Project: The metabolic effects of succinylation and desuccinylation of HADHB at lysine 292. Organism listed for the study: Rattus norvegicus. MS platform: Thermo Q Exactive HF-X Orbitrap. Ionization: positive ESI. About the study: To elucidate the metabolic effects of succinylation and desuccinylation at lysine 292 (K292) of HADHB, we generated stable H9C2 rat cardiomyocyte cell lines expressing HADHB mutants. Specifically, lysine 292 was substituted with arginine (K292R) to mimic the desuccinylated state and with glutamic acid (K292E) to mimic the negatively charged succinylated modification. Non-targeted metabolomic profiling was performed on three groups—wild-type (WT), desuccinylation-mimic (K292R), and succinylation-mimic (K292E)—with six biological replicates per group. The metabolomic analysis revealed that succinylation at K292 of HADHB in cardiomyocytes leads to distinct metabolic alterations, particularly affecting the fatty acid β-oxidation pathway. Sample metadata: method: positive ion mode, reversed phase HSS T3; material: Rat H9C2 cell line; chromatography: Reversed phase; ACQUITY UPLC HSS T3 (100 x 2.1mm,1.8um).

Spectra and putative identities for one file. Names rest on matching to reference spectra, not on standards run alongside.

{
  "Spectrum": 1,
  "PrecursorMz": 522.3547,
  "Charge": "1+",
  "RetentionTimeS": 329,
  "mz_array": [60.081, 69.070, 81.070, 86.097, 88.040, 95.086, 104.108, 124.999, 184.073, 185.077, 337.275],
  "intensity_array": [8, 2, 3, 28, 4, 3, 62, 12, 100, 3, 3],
  "ann": ["C3H10N+", "", "", "C5H12N+", "", "", "C5H14NO+", "", "C9H12O4+•", "", ""]
}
[M+H]+ of LPC 18:1, C26H52NO7P (rule-based lipid annotation). Double-bond position and branching are not determined.

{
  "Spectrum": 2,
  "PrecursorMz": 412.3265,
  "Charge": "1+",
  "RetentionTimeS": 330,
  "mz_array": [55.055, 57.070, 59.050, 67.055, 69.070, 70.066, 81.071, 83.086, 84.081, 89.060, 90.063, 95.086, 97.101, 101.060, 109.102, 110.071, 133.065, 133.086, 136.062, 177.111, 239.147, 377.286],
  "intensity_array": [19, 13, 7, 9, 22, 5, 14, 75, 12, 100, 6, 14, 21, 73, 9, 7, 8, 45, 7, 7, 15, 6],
  "ann": ["C4H7+", "C4H9+", "C3H7O+", "C5H7+", "C5H9+", "", "C6H9+", "C6H11+", "", "C4H9O2+", "", "C7H11+", "C7H13+", "C5H9O2+", "C8H13+", "", "C9H9O+", "C6H13O3+", "", "", "", ""]
}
Likely formula C20H42O7 ([M+NH4]+, ion C20H46NO7+). (p = 0.93).
Chance of each structure for C20H42O7 [M+NH4]+: OCCCCCCCCCCOCCOCCOCCOCCOCCO (in silico): 0.09; CCCCCCCCC(O)COCCOCCOCCOCCOCCO: 0.07; something else: 0.84

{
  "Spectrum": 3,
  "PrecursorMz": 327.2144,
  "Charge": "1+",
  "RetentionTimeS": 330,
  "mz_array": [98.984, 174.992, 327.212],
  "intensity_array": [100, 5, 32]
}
Likely formula C16H32O5 ([M+Na]+, ion C16H32NaO5+). Another ion of the same compound would help confirm this. (p = 0.91)

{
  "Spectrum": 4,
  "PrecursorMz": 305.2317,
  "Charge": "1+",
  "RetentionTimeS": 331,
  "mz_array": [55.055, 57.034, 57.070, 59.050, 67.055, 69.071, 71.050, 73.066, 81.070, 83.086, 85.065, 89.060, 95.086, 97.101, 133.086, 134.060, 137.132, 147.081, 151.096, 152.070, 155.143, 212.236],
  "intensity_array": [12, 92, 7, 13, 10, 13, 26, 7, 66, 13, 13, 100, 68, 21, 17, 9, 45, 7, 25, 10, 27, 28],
  "ann": ["C4H7+", "C3H5O+", "C4H9+", "C3H7O+", "C5H7+", "C5H9+", "C4H7O+", "C4H9O+", "C6H9+", "C6H11+", "C5H9O+", "C4H9O2+", "C7H11+", "C7H13+", "C6H13O3+", "", "", "C10H11O+", "C6H15O4+", "", "C10H19O+", ""]
}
Ion formula C16H33O5+; adduct and structure open. Another ion of the same compound would help confirm this. (p = 0.94)

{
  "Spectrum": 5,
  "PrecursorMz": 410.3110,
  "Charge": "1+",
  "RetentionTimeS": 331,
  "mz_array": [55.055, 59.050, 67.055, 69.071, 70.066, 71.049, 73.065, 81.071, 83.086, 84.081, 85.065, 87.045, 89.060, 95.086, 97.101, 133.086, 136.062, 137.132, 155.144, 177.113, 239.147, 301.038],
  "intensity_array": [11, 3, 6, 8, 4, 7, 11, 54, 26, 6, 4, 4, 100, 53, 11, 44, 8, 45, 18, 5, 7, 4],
  "ann": ["C4H7+", "", "C5H7+", "C5H9+", "", "C4H7O+", "C4H9O+", "C6H9+", "C6H11+", "", "", "", "C4H9O2+", "C7H11+", "C7H13+", "C6H13O3+", "", "", "C10H19O+", "C8H17O4+", "", ""]
}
Likely formula C20H40O7 ([M+NH4]+, ion C20H44NO7+). (p = 0.99)

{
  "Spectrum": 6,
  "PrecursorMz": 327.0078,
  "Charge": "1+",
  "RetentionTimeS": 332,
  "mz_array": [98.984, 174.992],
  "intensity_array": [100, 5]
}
Ion formula C9H19Cl3O4P+; adduct and structure open. (p = 0.98).
Chance of each structure for C9H18Cl3O4P [M+H]+: Tris(1-chloro-2-propyl)phosphate, CC(CCl)OP(=O)(OC(C)CCl)OC(C)CCl: 0.28; bis(1-chloropropan-2-yl) 2-chloropropyl phosphate, CC(Cl)COP(=O)(OC(C)CCl)OC(C)CCl: 0.05; Tris(2-chloropropyl) phosphate, CC(Cl)COP(=O)(OCC(C)Cl)OCC(C)Cl: 0.04; something else: 0.63

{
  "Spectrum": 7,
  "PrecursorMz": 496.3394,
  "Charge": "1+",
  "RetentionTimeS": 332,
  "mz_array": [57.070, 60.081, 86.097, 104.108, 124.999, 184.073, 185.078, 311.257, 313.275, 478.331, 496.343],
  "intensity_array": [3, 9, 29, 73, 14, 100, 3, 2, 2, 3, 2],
  "ann": ["", "C3H10N+", "C5H12N+", "C5H14NO+", "C2H6O4P+", "C5H15NO4P+", "", "", "", "", "C24H51NO7P+ precursor"]
}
[M+H]+ of LPC 16:0, C24H50NO7P (rule-based lipid annotation).

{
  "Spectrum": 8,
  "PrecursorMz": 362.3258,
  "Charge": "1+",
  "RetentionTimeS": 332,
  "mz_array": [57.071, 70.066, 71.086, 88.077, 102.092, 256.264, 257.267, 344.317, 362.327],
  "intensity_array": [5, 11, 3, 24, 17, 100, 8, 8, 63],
  "ann": ["C4H9+", "C4H8N+", "", "C4H10NO+", "C5H12NO+", "C16H34NO+", "", "C20H42NO3+", "C20H44NO4+ precursor"]
}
Likely formula C20H43NO4 ([M+H]+, ion C20H44NO4+). (p = 0.98).
Chance of each structure for C20H43NO4 [M+H]+: CCCCCCCCCCCCN(CCO)CCOCCOCCO (in silico): 0.15; CCCCCCCCCCCCN(CCOCCO)CCOCCO: 0.06; something else: 0.79

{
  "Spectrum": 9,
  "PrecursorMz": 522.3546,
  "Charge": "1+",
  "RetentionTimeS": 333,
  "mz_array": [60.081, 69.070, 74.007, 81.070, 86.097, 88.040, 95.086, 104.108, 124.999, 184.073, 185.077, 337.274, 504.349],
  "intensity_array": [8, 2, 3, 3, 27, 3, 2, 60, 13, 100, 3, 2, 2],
  "ann": ["C3H10N+", "", "", "", "C5H12N+", "", "", "C5H14NO+", "", "C9H12O4+•", "", "", ""]
}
lysophosphatidylcholine; LPC 18:1; C26H52NO7P; [M+H]+.

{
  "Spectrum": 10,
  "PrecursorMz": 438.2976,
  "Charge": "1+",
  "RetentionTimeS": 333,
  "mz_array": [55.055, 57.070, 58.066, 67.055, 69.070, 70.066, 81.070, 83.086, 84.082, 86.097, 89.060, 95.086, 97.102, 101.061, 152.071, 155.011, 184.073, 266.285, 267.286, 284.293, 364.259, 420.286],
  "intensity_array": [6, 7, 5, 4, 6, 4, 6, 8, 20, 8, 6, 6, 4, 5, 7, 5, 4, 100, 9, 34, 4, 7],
  "ann": ["C4H7+", "C4H9+", "C3H8N+", "C5H7+", "C5H9+", "C4H8N+", "C6H9+", "C6H11+", "C5H10N+", "C5H12N+", "", "C7H11+", "C7H13+", "C5H9O2+", "C8H10NO2+", "C3H8O5P+", "C5H15NO4P+", "C18H36N+", "", "", "", ""]
}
Likely formula C21H44NO6P ([M+H]+, ion C21H45NO6P+). Class: Glycerophospholipids. (p = 0.94).
Chance of each structure for C21H44NO6P [M+H]+: CCCCCCCCCCCCCCC=CNCCOP(=O)(O)OCC(O)CO (in silico): 0.06; CCCCCCCCCCCCCCC=COCC(CO)OP(=O)(O)OCCN: 0.05; something else: 0.89

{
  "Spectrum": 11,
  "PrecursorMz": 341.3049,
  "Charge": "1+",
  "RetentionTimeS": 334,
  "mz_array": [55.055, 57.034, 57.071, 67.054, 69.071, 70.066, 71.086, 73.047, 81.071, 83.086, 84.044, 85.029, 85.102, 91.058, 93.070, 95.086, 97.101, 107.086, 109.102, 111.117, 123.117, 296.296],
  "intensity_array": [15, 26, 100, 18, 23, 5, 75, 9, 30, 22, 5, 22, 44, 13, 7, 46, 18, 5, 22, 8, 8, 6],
  "ann": ["C4H7+", "C3H5O+", "C4H9+", "C5H7+", "C5H9+", "", "C5H11+", "", "C6H9+", "C6H11+", "", "C4H5O2+", "C6H13+", "", "C7H9+", "C7H11+", "C7H13+", "C8H11+", "C8H13+", "C8H15+", "C9H15+", ""]
}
Ion formula C21H41O3+; adduct and structure open. (p = 1.00)

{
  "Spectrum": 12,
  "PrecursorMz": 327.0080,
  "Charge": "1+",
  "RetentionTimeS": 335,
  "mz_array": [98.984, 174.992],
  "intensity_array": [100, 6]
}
Ion formula C9H19Cl3O4P+; adduct and structure open. (p = 0.98).
Chance of each structure for C9H18Cl3O4P [M+H]+: Tris(1-chloro-2-propyl)phosphate, CC(CCl)OP(=O)(OC(C)CCl)OC(C)CCl: 0.28; bis(1-chloropropan-2-yl) 2-chloropropyl phosphate, CC(Cl)COP(=O)(OC(C)CCl)OC(C)CCl: 0.05; Tris(2-chloropropyl) phosphate, CC(Cl)COP(=O)(OCC(C)Cl)OCC(C)Cl: 0.04; something else: 0.63

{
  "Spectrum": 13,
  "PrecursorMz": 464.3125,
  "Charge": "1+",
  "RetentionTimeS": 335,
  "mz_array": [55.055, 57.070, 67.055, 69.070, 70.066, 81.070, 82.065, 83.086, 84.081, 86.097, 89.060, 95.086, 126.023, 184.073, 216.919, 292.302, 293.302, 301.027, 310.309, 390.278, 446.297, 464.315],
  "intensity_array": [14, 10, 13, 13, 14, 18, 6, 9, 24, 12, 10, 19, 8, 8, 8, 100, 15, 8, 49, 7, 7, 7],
  "ann": ["C4H7+", "C4H9+", "C5H7+", "C5H9+", "C4H8N+", "C6H9+", "C5H8N+", "C6H11+", "C5H10N+", "C5H12N+", "", "C7H11+", "", "C5H15NO4P+", "", "C20H38N+", "", "", "", "C20H41NO4P+", "", "C23H47NO6P+ precursor"]
}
[M+H]+ of LPE O-18:2, C23H46NO6P. (p = 0.94)

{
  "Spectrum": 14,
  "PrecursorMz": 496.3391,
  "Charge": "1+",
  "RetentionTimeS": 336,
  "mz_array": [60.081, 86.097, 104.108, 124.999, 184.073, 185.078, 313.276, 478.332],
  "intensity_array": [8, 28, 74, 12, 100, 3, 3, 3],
  "ann": ["C3H10N+", "C5H12N+", "C5H14NO+", "", "C9H12O4+•", "", "", ""]
}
Level 3: LPC 16:0 | C24H50NO7P | [M+H]+.

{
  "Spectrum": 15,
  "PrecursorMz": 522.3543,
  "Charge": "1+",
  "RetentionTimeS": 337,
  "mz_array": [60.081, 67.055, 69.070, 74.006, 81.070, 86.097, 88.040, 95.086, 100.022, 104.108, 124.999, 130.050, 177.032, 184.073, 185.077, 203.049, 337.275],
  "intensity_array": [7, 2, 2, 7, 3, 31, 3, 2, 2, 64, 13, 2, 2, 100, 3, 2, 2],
  "ann": ["C3H10N+", "", "", "", "", "C5H12N+", "", "", "", "C5H14NO+", "", "", "", "C9H12O4+•", "", "", ""]
}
Level 3: LPC 18:1 | C26H52NO7P | [M+H]+. The chain is known only by its carbons and double bonds.

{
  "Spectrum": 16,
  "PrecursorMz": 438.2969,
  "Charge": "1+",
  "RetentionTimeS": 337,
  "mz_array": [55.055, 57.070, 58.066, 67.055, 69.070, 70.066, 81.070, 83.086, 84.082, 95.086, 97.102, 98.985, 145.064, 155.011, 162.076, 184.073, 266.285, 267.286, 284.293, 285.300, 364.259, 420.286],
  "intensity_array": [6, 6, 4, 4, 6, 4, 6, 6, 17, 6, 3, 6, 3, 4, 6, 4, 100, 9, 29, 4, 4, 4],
  "ann": ["", "", "", "", "", "", "C6H9+", "C6H11+", "C5H10N+", "C7H11+", "C7H13+", "H4O4P+", "", "C3H8O5P+", "", "", "C18H36N+", "", "", "", "", ""]
}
C21H44NO6P, [M+H]+: LPE O-16:1 or an isomer (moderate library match).

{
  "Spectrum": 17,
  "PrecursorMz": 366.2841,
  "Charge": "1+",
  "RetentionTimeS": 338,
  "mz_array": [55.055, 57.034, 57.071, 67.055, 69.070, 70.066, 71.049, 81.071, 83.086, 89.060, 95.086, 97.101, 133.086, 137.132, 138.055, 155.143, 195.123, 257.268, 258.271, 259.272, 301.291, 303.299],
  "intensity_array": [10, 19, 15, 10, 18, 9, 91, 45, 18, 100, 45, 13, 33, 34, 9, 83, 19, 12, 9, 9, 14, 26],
  "ann": ["C4H7+", "C3H5O+", "C4H9+", "C5H7+", "C5H9+", "", "C4H7O+", "C6H9+", "C6H11+", "C4H9O2+", "C7H11+", "C7H13+", "C6H13O3+", "", "", "C10H19O+", "C8H19O5+", "", "", "", "", ""]
}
Likely formula C18H36O6 ([M+NH4]+, ion C18H40NO6+). (p = 0.90)

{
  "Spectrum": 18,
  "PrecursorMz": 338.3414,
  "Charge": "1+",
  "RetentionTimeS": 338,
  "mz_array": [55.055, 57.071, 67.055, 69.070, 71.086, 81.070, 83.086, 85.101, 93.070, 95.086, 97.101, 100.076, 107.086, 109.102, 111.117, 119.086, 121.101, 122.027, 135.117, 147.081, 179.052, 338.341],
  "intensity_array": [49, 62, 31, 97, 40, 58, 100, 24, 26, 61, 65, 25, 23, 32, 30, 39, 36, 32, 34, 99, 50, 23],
  "ann": ["C4H7+", "C4H9+", "C5H7+", "C5H9+", "C5H11+", "C6H9+", "C6H11+", "C6H13+", "C7H9+", "C7H11+", "C7H13+", "C5H10NO+", "C8H11+", "C8H13+", "C8H15+", "C9H11+", "C9H13+", "", "C10H15+", "", "", "C22H44NO+ precursor"]
}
C22H43NO, [M+H]+: FA 22:1 amide or an isomer (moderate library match). Double-bond position and branching are not determined.

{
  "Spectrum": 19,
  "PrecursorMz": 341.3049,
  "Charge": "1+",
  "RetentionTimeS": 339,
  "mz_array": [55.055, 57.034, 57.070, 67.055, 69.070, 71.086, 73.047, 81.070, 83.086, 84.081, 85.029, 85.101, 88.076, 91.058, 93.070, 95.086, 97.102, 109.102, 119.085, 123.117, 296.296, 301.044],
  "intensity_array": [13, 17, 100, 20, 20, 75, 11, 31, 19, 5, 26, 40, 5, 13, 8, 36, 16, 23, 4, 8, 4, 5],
  "ann": ["C4H7+", "C3H5O+", "C4H9+", "C5H7+", "C5H9+", "C5H11+", "", "C6H9+", "C6H11+", "", "C4H5O2+", "C6H13+", "", "", "C7H9+", "C7H11+", "C7H13+", "C8H13+", "", "C9H15+", "", ""]
}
Ion formula C21H41O3+; adduct and structure open. (p = 1.00)

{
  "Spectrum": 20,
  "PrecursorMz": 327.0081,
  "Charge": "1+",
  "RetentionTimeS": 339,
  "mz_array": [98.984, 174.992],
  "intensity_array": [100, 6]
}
Ion formula C9H19Cl3O4P+; adduct and structure open. (p = 0.98).
Chance of each structure for C9H18Cl3O4P [M+H]+: Tris(1-chloro-2-propyl)phosphate, CC(CCl)OP(=O)(OC(C)CCl)OC(C)CCl: 0.28; bis(1-chloropropan-2-yl) 2-chloropropyl phosphate, CC(Cl)COP(=O)(OC(C)CCl)OC(C)CCl: 0.05; Tris(2-chloropropyl) phosphate, CC(Cl)COP(=O)(OCC(C)Cl)OCC(C)Cl: 0.04; something else: 0.63

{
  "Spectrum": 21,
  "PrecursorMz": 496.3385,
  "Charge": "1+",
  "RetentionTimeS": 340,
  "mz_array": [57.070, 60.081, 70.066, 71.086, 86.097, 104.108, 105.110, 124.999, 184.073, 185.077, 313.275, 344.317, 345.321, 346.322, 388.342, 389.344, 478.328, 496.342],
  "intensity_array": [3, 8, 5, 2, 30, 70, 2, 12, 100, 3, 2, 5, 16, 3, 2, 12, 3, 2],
  "ann": ["", "C3H10N+", "C4H8N+", "", "C5H12N+", "C5H14NO+", "", "C2H6O4P+", "C9H12O4+•", "", "", "C20H42NO3+", "", "", "", "", "", "C24H51NO7P+ precursor"]
}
Lipid: LPC 16:0 (C24H50NO7P, [M+H]+).

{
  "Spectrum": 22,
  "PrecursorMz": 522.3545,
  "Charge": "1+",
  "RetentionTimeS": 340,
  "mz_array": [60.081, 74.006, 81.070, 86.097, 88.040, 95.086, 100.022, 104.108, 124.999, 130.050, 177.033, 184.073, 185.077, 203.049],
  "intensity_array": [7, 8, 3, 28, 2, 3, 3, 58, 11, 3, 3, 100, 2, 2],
  "ann": ["C3H10N+", "", "", "C5H12N+", "", "", "", "C5H14NO+", "C2H6O4P+", "", "", "C5H15NO4P+", "", ""]
}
Lipid: LPC 18:1 (C26H52NO7P, [M+H]+).

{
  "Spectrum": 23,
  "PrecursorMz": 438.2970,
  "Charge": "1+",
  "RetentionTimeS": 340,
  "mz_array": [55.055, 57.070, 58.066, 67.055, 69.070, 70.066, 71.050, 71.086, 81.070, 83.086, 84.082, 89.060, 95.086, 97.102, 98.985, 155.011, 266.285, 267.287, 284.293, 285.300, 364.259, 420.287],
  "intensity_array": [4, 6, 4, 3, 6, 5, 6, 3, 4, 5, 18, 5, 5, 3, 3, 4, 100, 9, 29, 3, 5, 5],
  "ann": ["", "", "", "", "", "C4H8N+", "", "", "C6H9+", "C6H11+", "C5H10N+", "", "C7H11+", "C7H13+", "H4O4P+", "C3H8O5P+", "C18H36N+", "", "", "", "", ""]
}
Tentative: LPE O-16:1 (C21H44NO6P, [M+H]+).

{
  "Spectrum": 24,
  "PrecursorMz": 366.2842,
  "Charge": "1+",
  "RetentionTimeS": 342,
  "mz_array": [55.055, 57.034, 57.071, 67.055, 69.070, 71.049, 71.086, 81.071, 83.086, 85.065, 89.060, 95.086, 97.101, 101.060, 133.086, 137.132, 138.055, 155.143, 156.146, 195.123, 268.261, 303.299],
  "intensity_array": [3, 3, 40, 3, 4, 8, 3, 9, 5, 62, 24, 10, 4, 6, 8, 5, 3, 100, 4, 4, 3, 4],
  "ann": ["", "", "C4H9+", "", "C5H9+", "C4H7O+", "", "C6H9+", "C6H11+", "C5H9O+", "C4H9O2+", "C7H11+", "C7H13+", "C5H9O2+", "C6H13O3+", "", "", "C10H19O+", "", "", "", ""]
}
Likely formula C18H36O6 ([M+NH4]+, ion C18H40NO6+). (p = 0.92)

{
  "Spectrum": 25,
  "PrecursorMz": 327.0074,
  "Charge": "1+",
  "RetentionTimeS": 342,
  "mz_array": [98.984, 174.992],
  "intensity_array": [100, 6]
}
Ion formula C9H19Cl3O4P+; adduct and structure open. Class: Organic phosphoric acids and derivatives. (p = 0.98).
Chance of each structure for C9H18Cl3O4P [M+H]+: Tris(1-chloro-2-propyl)phosphate, CC(CCl)OP(=O)(OC(C)CCl)OC(C)CCl: 0.28; bis(1-chloropropan-2-yl) 2-chloropropyl phosphate, CC(Cl)COP(=O)(OC(C)CCl)OC(C)CCl: 0.05; Tris(2-chloropropyl) phosphate, CC(Cl)COP(=O)(OCC(C)Cl)OCC(C)Cl: 0.04; something else: 0.63
